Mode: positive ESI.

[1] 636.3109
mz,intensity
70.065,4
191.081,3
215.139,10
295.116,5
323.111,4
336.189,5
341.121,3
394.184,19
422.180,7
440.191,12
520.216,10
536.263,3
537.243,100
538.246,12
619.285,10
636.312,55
Fragments: 619.285 C30H40N6NaO7+, 537.243 C25H34N6NaO6+, 520.216 C25H31N5NaO6+, 440.191 C20H27N5NaO5+, 422.180 C20H25N5NaO4+, 215.139 C10H19N2O3+. C30H43N7NaO7+; most likely C30H43N7O7 as [M+Na]+. No structure assigned. Class: Polypeptides. Confidence 0.98. Eluted at 213 s.
Possible structures for C30H43N7O7 [M+Na]+ (probability): 17% CC(C)C(NC(=O)C1CCCN1C(=O)C(NC(=O)C(Cc1c[nH]c2ccccc12)NC(=O)C(N)CC(N)=O)C(C)C)C(=O)O (in silico); 83% not listed

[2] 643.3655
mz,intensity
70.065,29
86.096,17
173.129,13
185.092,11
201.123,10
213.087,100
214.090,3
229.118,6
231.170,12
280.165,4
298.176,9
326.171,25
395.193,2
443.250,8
Fragments: 326.171 C15H24N3O5+, 213.087 C9H13N2O4+, 86.096 C5H12N+, 70.065 C4H8N+. C29H51N6O10+; most likely C29H50N6O10 as [M+H]+. No structure assigned. Confidence 0.98. Eluted at 213 s.

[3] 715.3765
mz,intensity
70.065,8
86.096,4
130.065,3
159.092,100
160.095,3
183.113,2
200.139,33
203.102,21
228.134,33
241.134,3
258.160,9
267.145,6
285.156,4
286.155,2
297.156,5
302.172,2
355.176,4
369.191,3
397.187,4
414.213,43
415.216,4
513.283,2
C34H51N8O9+; most likely C34H50N8O9 as [M+H]+. No structure assigned. Class: Polypeptides. Confidence 0.93. Eluted at 213 s.

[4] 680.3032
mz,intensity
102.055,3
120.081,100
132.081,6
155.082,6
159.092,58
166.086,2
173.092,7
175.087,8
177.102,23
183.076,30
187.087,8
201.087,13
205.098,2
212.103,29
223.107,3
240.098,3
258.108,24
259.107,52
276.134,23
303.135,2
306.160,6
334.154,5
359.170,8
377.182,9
Fragment formulas: 159.092 C10H11N2+, 120.081 C8H10N+. C33H42N7O9+; most likely C33H41N7O9 as [M+H]+. No structure assigned. Class: Polypeptides. Confidence 0.96. Eluted at 215 s.
Possible structures for C33H41N7O9 [M+H]+ (probability): 17% CC(NC(=O)C(Cc1c[nH]c2ccccc12)NC(=O)C(Cc1ccccc1)NC(=O)CNC(=O)C(C)NC(=O)C(N)CCC(=O)O)C(=O)O (in silico); 83% not listed

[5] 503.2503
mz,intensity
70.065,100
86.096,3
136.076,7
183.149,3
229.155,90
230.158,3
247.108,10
Fragments: 229.155 C11H21N2O3+, 70.065 C4H8N+. The ion is C25H35N4O7+. Class: Polypeptides. Confidence 1.00. Eluted at 218 s.

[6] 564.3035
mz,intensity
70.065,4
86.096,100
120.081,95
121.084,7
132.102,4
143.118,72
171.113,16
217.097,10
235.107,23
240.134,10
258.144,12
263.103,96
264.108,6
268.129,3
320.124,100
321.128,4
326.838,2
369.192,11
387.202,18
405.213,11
C27H42N5O8+; most likely C27H41N5O8 as [M+H]+. No structure assigned. Class: Polypeptides. Confidence 1.00. Eluted at 220 s.

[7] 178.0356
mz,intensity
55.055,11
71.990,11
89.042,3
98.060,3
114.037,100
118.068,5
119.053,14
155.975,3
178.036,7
Fragment formulas: 119.053 C5H11OS+, 114.037 C5H8NS+, 71.990 C2H2NS+, 55.055 C4H7+. [M+H]+, C6H11NOS2, CS(=O)CCCCN=C=S, sulforaphane [level 2]. Belongs to Sulfoxides. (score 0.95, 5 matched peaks). Eluted at 223 s.

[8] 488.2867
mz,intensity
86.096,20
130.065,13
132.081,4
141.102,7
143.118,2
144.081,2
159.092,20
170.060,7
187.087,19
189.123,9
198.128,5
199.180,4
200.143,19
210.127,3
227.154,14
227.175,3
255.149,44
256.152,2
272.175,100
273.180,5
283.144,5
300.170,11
Assigned ions: 272.175 C16H22N3O+, 255.149 C16H19N2O+, 86.096 C5H12N+. C25H38N5O5+; most likely C25H37N5O5 as [M+H]+. No structure assigned. Class: Polypeptides. Confidence 1.00. Eluted at 227 s.
Possible structures for C25H37N5O5 [M+H]+ (probability): 6% CC(C)CC(NC(=O)C(N)Cc1c[nH]c2ccccc12)C(=O)NC(CC(C)C)C(=O)NCC(=O)O (in silico); 5% CCC(C)C(NC(=O)C(N)Cc1c[nH]c2ccccc12)C(=O)NC(CC(C)C)C(=O)NCC(=O)O (in silico); 89% not listed

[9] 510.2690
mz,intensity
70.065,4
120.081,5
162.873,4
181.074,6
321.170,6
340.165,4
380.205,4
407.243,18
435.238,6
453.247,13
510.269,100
C25H37N5NaO5+; most likely C25H37N5O5 as [M+Na]+. No structure assigned. Class: Polypeptides. This ion alone may not settle the call. Confidence 0.92. Eluted at 228 s.

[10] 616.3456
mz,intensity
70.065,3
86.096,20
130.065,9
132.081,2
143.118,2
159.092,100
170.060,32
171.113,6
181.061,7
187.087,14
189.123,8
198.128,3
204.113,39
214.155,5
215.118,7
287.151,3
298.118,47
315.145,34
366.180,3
Main product ions: 298.118 C16H16N3O3+, 204.113 C11H14N3O+, 187.087 C11H11N2O+, 170.060 C11H8NO+, 159.092 C10H11N2+, 86.096 C5H12N+. The ion is C30H46N7O7+. Class: Polypeptides. Confidence 0.99. Eluted at 228 s.

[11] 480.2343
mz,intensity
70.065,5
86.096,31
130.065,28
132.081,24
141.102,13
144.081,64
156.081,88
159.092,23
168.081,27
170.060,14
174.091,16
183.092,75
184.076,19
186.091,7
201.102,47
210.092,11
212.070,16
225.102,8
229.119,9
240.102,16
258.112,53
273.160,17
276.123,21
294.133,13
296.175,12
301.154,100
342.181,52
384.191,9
Fragment formulas: 301.154 C17H21N2O3+, 183.092 C12H11N2+, 156.081 C11H10N+, 144.081 C10H10N+. C23H34N3O8+; most likely C23H33N3O8 as [M+H]+. No structure assigned. Class: Carboxylic acids and derivatives. Confidence 0.96. Eluted at 231 s.

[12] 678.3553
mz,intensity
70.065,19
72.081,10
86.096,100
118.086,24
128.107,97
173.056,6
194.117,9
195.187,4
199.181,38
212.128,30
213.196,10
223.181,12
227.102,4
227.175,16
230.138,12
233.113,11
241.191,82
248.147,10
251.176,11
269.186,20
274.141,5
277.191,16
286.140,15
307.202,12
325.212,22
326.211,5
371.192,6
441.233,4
Fragment formulas: 241.191 C13H25N2O2+, 199.181 C11H23N2O+, 128.107 C7H14NO+, 86.096 C5H12N+. C29H52N5O13+; most likely C29H51N5O13 as [M+H]+. No structure assigned. Class: Carboxylic acids and derivatives. Confidence 0.98. Eluted at 231 s.

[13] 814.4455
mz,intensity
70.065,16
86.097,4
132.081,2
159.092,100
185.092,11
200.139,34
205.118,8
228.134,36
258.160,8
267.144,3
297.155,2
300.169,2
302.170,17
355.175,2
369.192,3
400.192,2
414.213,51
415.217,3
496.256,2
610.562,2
Assigned ions: 228.134 C10H18N3O3+, 200.139 C9H18N3O2+, 159.092 C10H11N2+, 70.065 C4H8N+. The ion is C39H60N9O10+. Class: Polypeptides. Confidence 0.97. Eluted at 232 s.

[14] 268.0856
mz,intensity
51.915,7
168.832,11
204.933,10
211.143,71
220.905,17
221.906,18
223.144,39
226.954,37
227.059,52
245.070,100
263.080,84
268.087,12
Unassigned. Eluted at 233 s.

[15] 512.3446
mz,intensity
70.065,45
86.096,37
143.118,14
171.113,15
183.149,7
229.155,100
Fragments: 229.155 C11H21N2O3+, 70.065 C4H8N+. The ion is C25H46N5O6+. Confidence 0.99. Eluted at 236 s.

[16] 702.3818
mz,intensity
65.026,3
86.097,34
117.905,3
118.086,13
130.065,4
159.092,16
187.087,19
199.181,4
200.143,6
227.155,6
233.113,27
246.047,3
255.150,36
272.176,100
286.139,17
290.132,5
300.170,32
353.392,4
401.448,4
Fragment formulas: 300.170 C17H22N3O2+, 272.176 C16H22N3O+, 255.150 C16H19N2O+, 86.097 C5H12N+. C34H52N7O9+; most likely C34H51N7O9 as [M+H]+. No structure assigned. Class: Polypeptides. Confidence 0.97. Eluted at 239 s.

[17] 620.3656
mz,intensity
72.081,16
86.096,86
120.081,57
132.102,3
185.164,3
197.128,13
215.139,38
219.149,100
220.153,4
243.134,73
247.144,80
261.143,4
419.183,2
Assigned ions: 247.144 C14H19N2O2+, 243.134 C11H19N2O4+, 219.149 C13H19N2O+, 215.139 C10H19N2O3+, 120.081 C8H10N+, 86.096 C5H12N+. The ion is C31H50N5O8+. Confidence 1.00. Eluted at 240 s.

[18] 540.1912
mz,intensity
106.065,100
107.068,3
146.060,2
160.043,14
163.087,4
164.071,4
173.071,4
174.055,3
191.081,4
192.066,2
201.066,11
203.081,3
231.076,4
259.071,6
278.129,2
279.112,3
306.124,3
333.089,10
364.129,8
Peaks explained: 333.089 C16H17N2O4S+, 160.043 C6H10NO2S+, 106.065 C7H8N+. C26H30N5O6S+; most likely C26H29N5O6S as [M+H]+. No structure assigned. Class: Peptidomimetics. Confidence 0.97. Eluted at 243 s.

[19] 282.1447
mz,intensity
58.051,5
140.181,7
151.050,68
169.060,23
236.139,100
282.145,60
Fragment formulas: 236.139 C12H18N3O2+, 169.060 C7H9N2O3+, 151.050 C7H7N2O2+. C13H20N3O4+; most likely C13H19N3O4 as [M+H]+. No structure assigned. Class: Carboxylic acids and derivatives. Confidence 0.86. Eluted at 243 s.

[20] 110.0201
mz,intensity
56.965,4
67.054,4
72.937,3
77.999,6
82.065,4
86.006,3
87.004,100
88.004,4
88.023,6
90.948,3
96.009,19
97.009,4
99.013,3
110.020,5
No confident match or formula. Eluted at 244 s.

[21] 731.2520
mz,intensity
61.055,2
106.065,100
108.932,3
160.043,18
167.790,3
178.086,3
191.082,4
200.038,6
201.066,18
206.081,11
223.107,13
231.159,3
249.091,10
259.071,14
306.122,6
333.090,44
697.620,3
Peaks explained: 160.043 C6H10NO2S+, 106.065 C7H8N+. The ion is C33H43N6O9S2+. Class: Carboxylic acids and derivatives. Confidence 0.92. Eluted at 246 s.

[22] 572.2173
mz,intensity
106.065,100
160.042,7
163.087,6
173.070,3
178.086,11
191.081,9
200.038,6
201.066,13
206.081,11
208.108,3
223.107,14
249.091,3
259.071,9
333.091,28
Main product ions: 223.107 C11H15N2O3+, 206.081 C11H12NO3+, 191.081 C10H11N2O2+, 178.086 C10H12NO2+, 160.042 C6H10NO2S+, 106.065 C7H8N+. C27H34N5O7S+; most likely C27H33N5O7S as [M+H]+. No structure assigned. Confidence 0.96. Eluted at 246 s.

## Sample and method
Source given for the study: Mammalia
Mass spectrometer: Q Exactive
Material: in vitro digested food
Method: LC-MS/MS, Q Exactive, DDA
Extract: 50% methanol
Study: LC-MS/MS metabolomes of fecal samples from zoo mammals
Tags: Feces
MassIVE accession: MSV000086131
